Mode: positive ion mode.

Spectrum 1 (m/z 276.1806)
70.0652 : 999 = C4H8N+
258.1701 : 321 = C13H24NO4+
240.1595 : 260 = C13H22NO3+
196.1334 : 215 = C11H18NO2+
226.1438 : 199 = C12H20NO3+
259.0602 : 141
231.0652 : 125
127.0754 : 105 = C7H11O2+
240.1054 : 97
183.1017 : 83 = C10H15O3+
Assignment: Ion C13H26NO5+, likely [M+H]+ of C13H25NO5; structure open. (p = 0.92). Retention time: 0.5 min.

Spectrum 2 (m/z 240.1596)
198.1126 : 999 = C10H16NO3+
240.1594 : 468 = C13H22NO3+ precursor
208.1333 : 364 = C12H18NO2+
199.1158 : 276
222.1489 : 160 = C13H20NO2+
153.0910 : 124 = C9H13O2+
138.1279 : 100 = C9H16N+
181.0858 : 96 = C10H13O3+
139.0754 : 72 = C8H11O2+
167.0703 : 64 = C9H11O3+
Assignment: Best ion formula, uncertain: C13H22NO3+. (p = 0.77). Retention time: 0.8 min.

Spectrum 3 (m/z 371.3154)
147.0652 : 999 = C6H11O4+
129.0547 : 709 = C6H9O3+
101.0598 : 392 = C5H9O2+
111.0441 : 367 = C6H7O2+
71.0856 : 229 = C5H11+
57.0702 : 153 = C4H9+ from *CCCC
55.0545 : 55 = C4H7+
83.0491 : 46
148.0684 : 41
208.1328 : 36
Assignment: Putatively Di(2-ethylhexyl) adipate (C22H42O4, [M+H]+): C(CCCC(=O)OCC(CC)CCCC)C(=O)OCC(CC)CCCC Isomers are not excluded. (Lipids and lipid-like molecules / Fatty Acyls). Retention time: 0.9 min.

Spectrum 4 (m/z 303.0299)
273.0193 : 999 = C11H11Cl2N2O2+
285.0192 : 546 = C12H11Cl2N2O2+
113.0597 : 240 = C6H9O2+
158.0601 : 239 = C10H8NO+
146.0601 : 203 = C9H8NO+
163.0866 : 200 = C9H11N2O+
118.0652 : 182 = C8H8N+
219.0320 : 179 = C11H8ClN2O+
255.0087 : 165 = C11H9Cl2N2O+
206.0368 : 147 = C11H9ClNO+
Assignment: Ion C12H13Cl2N2O3+, likely [M+H]+ of C12H12Cl2N2O3; structure open. (p = 0.92). Retention time: 1.2 min.

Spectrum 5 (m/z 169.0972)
126.0550 : 999 = C6H8NO2+
169.0972 : 975 = C8H13N2O2+ precursor
151.0862 : 644 = C8H11N2O+
146.9615 : 222
108.0444 : 217 = C6H6NO+
123.0442 : 206 = C7H7O2+
128.0706 : 203 = C6H10NO2+
150.0913 : 187
70.0652 : 174 = C4H8N+
141.0547 : 173
Assignment: Best ion formula, uncertain: C8H13N2O2+. (p = 0.78). Retention time: 0.6 min.

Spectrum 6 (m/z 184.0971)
184.0968 : 999 = C9H14NO3+ precursor
139.0754 : 344 = C8H11O2+
125.0597 : 259 = C7H9O2+
167.0703 : 207 = C9H11O3+
121.1012 : 99
166.0860 : 97 = C9H12NO2+
141.0546 : 76 = C7H9O3+
81.0699 : 70 = C6H9+
167.1066 : 66
157.0859 : 45 = C8H13O3+
Assignment: Ion C9H14NO3+, likely [M+H]+ of C9H13NO3; structure open. (p = 0.92). Retention time: 0.8 min.
Possible structures for C9H13NO3 [M+H]+ (probability): 3-Aipta, CC(=O)C1=C(O)C(C(C)C)NC1=O 0.20; none of these 0.80

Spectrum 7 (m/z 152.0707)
110.0601 : 999 = C6H8NO+
135.0915 : 479
152.0704 : 331 = C8H10NO2+ precursor
111.0441 : 160 = C6H7O2+
109.0761 : 108
107.0856 : 81
135.0807 : 75
134.0601 : 69 = C8H8NO+
111.0804 : 58
107.0492 : 53 = C7H7O+
Assignment: Ion C8H10NO2+, likely [M+H]+ of C8H9NO2; structure open. (p = 0.90). Retention time: 1.1 min.
Possible structures for C8H9NO2 [M+H]+ (probability): Acetaminophen, CC(=O)Nc1ccc(O)cc1 0.26; N-[(E)-2-(furan-3-yl)ethenyl]acetamide, CC(=O)NC=Cc1ccoc1 0.11; 3-Acetamidophenol, CC(=O)Nc1cccc(O)c1 0.10; none of these 0.53

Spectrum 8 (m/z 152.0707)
152.0707 : 999 = C8H10NO2+ precursor
110.0601 : 941 = C6H8NO+
136.0394 : 410 = C7H6NO2+
111.0441 : 136 = C6H7O2+
125.0710 : 90
107.0856 : 71
122.0601 : 71 = C7H8NO+
135.0806 : 66
111.0804 : 56
107.0493 : 55 = C7H7O+
Assignment: Composition C8H10NO2+; not identified further. (p = 1.00). Retention time: 0.7 min.

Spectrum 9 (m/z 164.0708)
147.0441 : 999 = C9H7O2+
164.0704 : 647 = C9H10NO2+ precursor
146.0600 : 124 = C9H8NO+
121.0648 : 100 = C8H9O+
122.0602 : 77 = C7H8NO+
148.0476 : 72
105.0700 : 72 = C8H9+
119.0491 : 68 = C8H7O+
139.9823 : 68
105.0335 : 60 = C7H5O+
Assignment: Composition C9H10NO2+; not identified further. (p = 0.99). Retention time: 1.0 min.

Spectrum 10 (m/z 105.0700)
105.0700 : 999 = C8H9+ precursor
79.0543 : 190 = C6H7+
103.0543 : 139
95.0492 : 51
53.0390 : 20 = C4H5+
77.0385 : 8 = C6H5+
80.0576 : 6
Assignment: Composition C8H9+; not identified further. (p = 1.00). Retention time: 0.6 min.

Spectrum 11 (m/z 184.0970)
184.0968 : 999 = C9H14NO3+ precursor
139.0754 : 364 = C8H11O2+
125.0597 : 270 = C7H9O2+
167.0703 : 214 = C9H11O3+
166.0860 : 96 = C9H12NO2+
121.1012 : 96
141.0546 : 82 = C7H9O3+
81.0699 : 74 = C6H9+
167.1066 : 62
157.0860 : 52 = C8H13O3+
Assignment: Ion C9H14NO3+, likely [M+H]+ of C9H13NO3; structure open. (p = 0.92). Retention time: 1.0 min.
Possible structures for C9H13NO3 [M+H]+ (probability): 3-Aipta, CC(=O)C1=C(O)C(C(C)C)NC1=O 0.20; none of these 0.80

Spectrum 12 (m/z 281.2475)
69.0700 : 999 = C5H9+
97.1013 : 965 = C7H13+
83.0856 : 885 = C6H11+
245.2263 : 703 = C18H29+
95.0856 : 613 = C7H11+
263.2371 : 595 = C18H31O+
81.0700 : 590 = C6H9+
111.1169 : 491 = C8H15+
109.1013 : 451 = C8H13+
133.1012 : 374 = C10H13+
Assignment: Composition C18H33O2+; not identified further. Likely class: Fatty Acyls. (p = 1.00). Retention time: 1.0 min.

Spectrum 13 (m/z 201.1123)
165.0912 : 999 = C10H13O2+
183.1027 : 638
201.1121 : 450 = C10H17O4+ precursor
137.0963 : 332 = C9H13O+
157.0576 : 292
147.0805 : 264 = C10H11O+
119.0856 : 254 = C9H11+
79.0543 : 245 = C6H7+
93.0700 : 244 = C7H9+
109.1013 : 226 = C8H13+
Assignment: Ion C10H17O4+, likely [M+H]+ of C10H16O4; structure open. (p = 0.91). Retention time: 1.0 min.

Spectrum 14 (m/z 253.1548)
253.1548 : 999 = C13H21N2O3+ precursor
203.1180 : 176 = C12H15N2O+
165.0659 : 139 = C8H9N2O2+
161.1074 : 103 = C10H13N2+
235.1449 : 98 = C13H19N2O2+
236.1279 : 62 = C13H18NO3+
223.0713 : 51
221.1286 : 49 = C12H17N2O2+
204.1019 : 28 = C12H14NO2+
195.1130 : 27 = C10H15N2O2+
Assignment: Composition C13H21N2O3+; not identified further. (p = 0.96). Retention time: 0.9 min.

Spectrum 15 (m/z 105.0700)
105.0699 : 999 = C8H9+ precursor
79.0543 : 176 = C6H7+
103.0543 : 132
95.0492 : 48
53.0390 : 21 = C4H5+
80.0576 : 6
77.0384 : 6
Assignment: Composition C8H9+; not identified further. (p = 1.00). Retention time: 0.7 min.

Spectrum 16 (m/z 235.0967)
217.0858 : 999 = C13H13O3+
235.0972 : 798 = C13H15O4+ precursor
121.0648 : 490 = C8H9O+
191.0700 : 347 = C11H11O3+
189.0910 : 329 = C12H13O2+
114.0914 : 320
175.0752 : 299 = C11H11O2+
148.1121 : 271
192.0893 : 258
161.0961 : 166 = C11H13O+
Assignment: Composition C13H15O4+; not identified further. (p = 0.99). Retention time: 0.5 min.

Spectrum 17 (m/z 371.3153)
147.0652 : 999 = C6H11O4+
129.0547 : 739 = C6H9O3+
101.0598 : 379 = C5H9O2+
111.0441 : 373 = C6H7O2+
71.0856 : 247 = C5H11+
57.0702 : 159 = C4H9+ from *CCCC
208.1332 : 62
55.0546 : 61 = C4H7+
83.0492 : 43
148.0684 : 32
Assignment: C22H42O4, seen as [M+H]+. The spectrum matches Di(2-ethylhexyl) adipate, O(CC(CC)CCCC)C(=O)CCCCC(=O)OCC(CC)CCCC (MSI level 2). No standard was run, so an isomer is possible. (Lipids and lipid-like molecules / Fatty Acyls). Retention time: 0.6 min.

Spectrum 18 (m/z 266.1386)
105.0700 : 999 = C8H9+
266.1389 : 820 = C14H20NO4+ precursor
164.1070 : 211 = C10H14NO+
205.0810 : 136
176.1071 : 125 = C11H14NO+
243.9668 : 68
134.0965 : 50 = C9H12N+
85.0286 : 49 = C4H5O2+
106.0733 : 46
248.1274 : 45 = C14H18NO3+
Assignment: Composition C14H20NO4+; not identified further. (p = 1.00). Retention time: 0.7 min.
Possible structures for C14H21NO5 [M+H-H2O]+ (probability): 3,4,5,6-tetrahydroxy-2-(2-phenylethylamino)hexanal, O=CC(NCCc1ccccc1)C(O)C(O)C(O)CO 0.10; OCC1OC(NCCc2ccccc2)C(O)C(O)C1O (in silico) 0.05; none of these 0.85

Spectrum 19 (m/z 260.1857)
242.1750 : 999 = C13H24NO3+
210.1490 : 383 = C12H20NO2+
219.0132 : 236
138.1278 : 178 = C9H16N+
243.1783 : 82
121.0648 : 72 = C8H9O+
165.0885 : 56
205.0860 : 54
177.0909 : 48
70.0652 : 45 = C4H8N+
Assignment: Composition C13H26NO4+; not identified further. (p = 0.99). Retention time: 1.0 min.

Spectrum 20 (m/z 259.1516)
165.0884 : 999 = C6H9N6+
195.0990 : 733 = C7H11N6O+
242.1750 : 410
227.1251 : 232 = C8H15N6O2+
219.0132 : 232
151.0727 : 205
210.1489 : 147
138.1278 : 116
121.0648 : 67
231.0652 : 65
Assignment: Ion C9H19N6O3+, likely [M+H]+ of C9H18N6O3; structure open. (p = 0.92). Retention time: 1.1 min.
Possible structures for C9H18N6O3 [M+H]+ (probability): COCNc1nc(NCOC)nc(NCOC)n1 0.45; COCNc1nc(N)nc(N(COC)COC)n1 0.24; none of these 0.31

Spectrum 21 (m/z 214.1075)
172.0968 : 999 = C8H14NO3+
214.1074 : 321 = C10H16NO4+ precursor
112.0758 : 111 = C6H10NO+
57.0702 : 95 = C4H9+
86.0965 : 92 = C5H12N+
85.0648 : 64 = C5H9O+
151.0728 : 62
173.1005 : 44
196.0970 : 33
154.0862 : 32
Assignment: Composition C10H16NO4+; not identified further. (p = 1.00). Retention time: 0.7 min.

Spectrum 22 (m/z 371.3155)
147.0652 : 999 = C6H11O4+
129.0546 : 709 = C6H9O3+
101.0598 : 416 = C5H9O2+
111.0441 : 405 = C6H7O2+
71.0856 : 234 = C5H11+
57.0702 : 167 = C4H9+ from *CCCC
55.0545 : 53 = C4H7+
83.0491 : 44
73.0284 : 39
148.0684 : 38
Assignment: [M+H]+, C22H42O4, CCCCC(CC)COC(=O)CCCCC(=O)OCC(CC)CCCC, Di(2-ethylhexyl) adipate [level 2] Isomers are not excluded. Retention time: 0.7 min.

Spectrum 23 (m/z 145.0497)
99.0441 : 999 = C5H7O2+
122.0193 : 404
127.0390 : 318 = C6H7O3+
145.0500 : 307 = C6H9O4+ precursor
71.0492 : 257 = C4H7O+
72.0809 : 167
118.0652 : 133
85.0285 : 109 = C4H5O2+
100.0758 : 76
81.0335 : 76 = C5H5O+
Assignment: Composition C6H9O4+; not identified further. (p = 1.00). Retention time: 0.7 min.

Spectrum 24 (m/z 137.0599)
137.0598 : 999 = C8H9O2+ precursor
122.0362 : 115 = C7H6O2+•
120.0444 : 55
109.0285 : 25 = C6H5O2+
96.0808 : 18
91.0542 : 18 = C7H7+
94.0413 : 17 = C6H6O+•
127.0390 : 17
81.0700 : 16 = C6H9+
110.0600 : 16
Assignment: Composition C8H9O2+; not identified further. (p = 1.00). Retention time: 1.0 min.

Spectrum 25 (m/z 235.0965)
217.0852 : 999 = C13H13O3+
235.0956 : 903 = C13H15O4+ precursor
203.1181 : 439
146.0601 : 391
191.0703 : 347 = C11H11O3+
158.0602 : 346
189.0910 : 315 = C12H13O2+
175.0748 : 290 = C11H11O2+
161.0960 : 170 = C11H13O+
121.0648 : 141 = C8H9O+
Assignment: Ion C13H15O4+, likely [M+H]+ of C13H14O4; structure open. (p = 0.91). Retention time: 1.1 min.

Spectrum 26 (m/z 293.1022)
257.0809 : 999 = C15H13O4+
275.0916 : 380 = C15H15O5+
136.0619 : 281
229.0862 : 224 = C14H13O3+
288.0529 : 192
270.0424 : 141
258.0844 : 84
201.0910 : 64
213.0911 : 57 = C14H13O2+
239.0703 : 56 = C15H11O3+
Assignment: Tentative: Altenuene (C15H16O6, [M+H]+), COc1cc(O)c2c(c1)C1=CC(O)C(O)CC1(C)OC2=O, or a close isomer. Retention time: 1.2 min.

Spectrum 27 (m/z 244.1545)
226.1438 : 999 = C12H20NO3+
138.1278 : 564 = C9H16N+
208.1333 : 447 = C12H18NO2+
165.0887 : 402
183.1210 : 269
151.0727 : 268
195.0990 : 215
244.1546 : 176 = C12H22NO4+ precursor
193.1386 : 128
102.0914 : 115 = C5H12NO+
Assignment: Composition C12H22NO4+; not identified further. (p = 1.00). Retention time: 0.6 min.

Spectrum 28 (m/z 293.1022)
257.0809 : 999 = C15H13O4+
275.0915 : 383 = C15H15O5+
229.0861 : 219 = C14H13O3+
288.0529 : 174
270.0424 : 135
258.0846 : 88
201.0910 : 63 = C13H13O2+
239.0703 : 62 = C15H11O3+
213.0914 : 58 = C14H13O2+
293.1031 : 53 = C15H17O6+ precursor
Assignment: Formula C15H16O6, ion [M+H]+. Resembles Altenuene (CC12CC(O)C(O)C=C1c1cc(OC)cc(O)c1C(=O)O2) but not peak for peak; possibly an isomer. Retention time: 0.9 min.

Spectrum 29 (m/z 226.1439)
112.0757 : 999 = C6H10NO+
97.0649 : 442 = C6H9O+
226.1438 : 384 = C12H20NO3+ precursor
208.1333 : 269 = C12H18NO2+
105.0700 : 220 = C8H9+
115.0754 : 206 = C6H11O2+
165.0907 : 108 = C10H13O2+
138.1279 : 40
113.0791 : 36
69.0700 : 33
Assignment: Composition C12H20NO3+; not identified further. (p = 1.00). Retention time: 1.0 min.

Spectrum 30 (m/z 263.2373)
263.2370 : 999 = C18H31O+ precursor
245.2264 : 497 = C18H29+
95.0856 : 442 = C7H11+
81.0699 : 399 = C6H9+
109.1013 : 310 = C8H13+
135.0417 : 239
246.1119 : 204
67.0544 : 199 = C5H7+
245.0798 : 165
123.1168 : 161 = C9H15+
Assignment: The ion is best explained as C18H31O+. Retention time: 1.0 min.

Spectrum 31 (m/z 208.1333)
208.1331 : 999 = C12H18NO2+ precursor
165.0911 : 298 = C10H13O2+
87.0805 : 146 = C5H11O+
69.0700 : 112 = C5H9+
95.0856 : 82 = C7H11+
190.0895 : 60
122.0270 : 46
123.0804 : 36 = C8H11O+
137.1201 : 34
138.1279 : 33 = C9H16N+
Assignment: Composition C12H18NO2+; not identified further. (p = 0.98). Retention time: 0.6 min.

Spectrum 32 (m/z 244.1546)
226.1439 : 999 = C12H20NO3+
138.1279 : 617 = C9H16N+
193.1387 : 457
208.1333 : 439 = C12H18NO2+
102.0914 : 391 = C5H12NO+
165.0889 : 377
184.1335 : 253 = C10H18NO2+
195.0990 : 236
202.1075 : 180 = C9H16NO4+
123.1169 : 161 = C9H15+
Assignment: Composition C12H22NO4+; not identified further. (p = 1.00). Retention time: 0.8 min.

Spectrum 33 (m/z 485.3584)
485.3585 : 999 = C26H49N2O6+ precursor
102.0914 : 718 = C5H12NO+
184.1697 : 501 = C11H22NO+
302.1963 : 105 = C15H28NO5+
385.2690 : 101 = C20H37N2O5+
202.1072 : 66 = C9H16NO4+
128.1071 : 51 = C7H14NO+
123.1168 : 46 = C9H15+
84.0809 : 41 = C5H10N+
185.1729 : 33
Assignment: Ion C26H49N2O6+, likely [M+H]+ of C26H48N2O6; structure open. Likely class: Piperidines. (p = 0.99). Retention time: 0.7 min.
Possible structures for C26H48N2O6 [M+H]+ (probability): CC1(C)CC(OC(=O)CCC(=O)OC2CC(C)(C)N(CCO)C(C)(C)C2)CC(C)(C)N1CCO 0.49; CCON1C(C)(C)CC(OC(=O)CCC(=O)OC2CC(C)(C)N(OCC)C(C)(C)C2)CC1(C)C 0.05; none of these 0.46

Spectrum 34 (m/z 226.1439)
226.1438 : 999 = C12H20NO3+ precursor
208.1333 : 730 = C12H18NO2+
165.0910 : 334 = C10H13O2+
166.1227 : 155 = C10H16NO+
138.1279 : 88 = C9H16N+
121.1012 : 71 = C9H13+
95.0856 : 69 = C7H11+
209.1364 : 55
136.1123 : 54 = C9H14N+
124.0758 : 50 = C7H10NO+
Assignment: Composition C12H20NO3+; not identified further. (p = 0.99). Retention time: 0.6 min.

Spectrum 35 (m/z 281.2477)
69.0700 : 999 = C5H9+
97.1013 : 921 = C7H13+
83.0855 : 904 = C6H11+
245.2265 : 665 = C18H29+
95.0856 : 626 = C7H11+
263.2370 : 616 = C18H31O+
97.0649 : 593 = C6H9O+
81.0700 : 577 = C6H9+
71.0492 : 521 = C4H7O+
115.0755 : 489 = C6H11O2+
Assignment: Composition C18H33O2+; not identified further. Likely class: Fatty Acyls. (p = 1.00). Retention time: 0.9 min.

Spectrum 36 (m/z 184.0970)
184.0968 : 999 = C9H14NO3+ precursor
139.0754 : 352 = C8H11O2+
125.0597 : 261 = C7H9O2+
167.0702 : 211 = C9H11O3+
166.0860 : 91 = C9H12NO2+
121.1011 : 88
141.0546 : 80 = C7H9O3+
81.0699 : 71 = C6H9+
167.1065 : 66
157.0860 : 47 = C8H13O3+
Assignment: Ion C9H14NO3+, likely [M+H]+ of C9H13NO3; structure open. (p = 0.93). Retention time: 1.2 min.
Possible structures for C9H13NO3 [M+H]+ (probability): 3-Aipta, CC(=O)C1=C(O)C(C(C)C)NC1=O 0.20; none of these 0.80

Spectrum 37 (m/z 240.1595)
240.1595 : 999 = C13H22NO3+ precursor
208.1333 : 839 = C12H18NO2+
138.1278 : 267 = C9H16N+
198.1125 : 122 = C10H16NO3+
121.1012 : 102 = C9H13+
165.0911 : 90 = C10H13O2+
164.1071 : 88 = C10H14NO+
136.1122 : 76 = C9H14N+
122.0965 : 74 = C8H12N+
96.0808 : 70 = C6H10N+
Assignment: Composition C13H22NO3+; not identified further. (p = 0.99). Retention time: 0.6 min.

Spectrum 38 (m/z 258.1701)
240.1595 : 999 = C13H22NO3+
208.1333 : 470 = C12H18NO2+
138.1278 : 316 = C9H16N+
241.1628 : 81
121.1012 : 55 = C9H13+
165.0910 : 50 = C10H13O2+
164.1071 : 45 = C10H14NO+
136.1122 : 43 = C9H14N+
96.0808 : 43 = C6H10N+
122.0964 : 39
Assignment: Composition C13H24NO4+; not identified further. (p = 0.95). Retention time: 0.6 min.

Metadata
Source: Alternaria
MS platform: Q Exactive
Time: 3 weeks
Material: fungal culture extract
Method: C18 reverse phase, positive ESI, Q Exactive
Extract: ethyl acetate
Title: Chemical and Genetic Fungal Diversity
MassIVE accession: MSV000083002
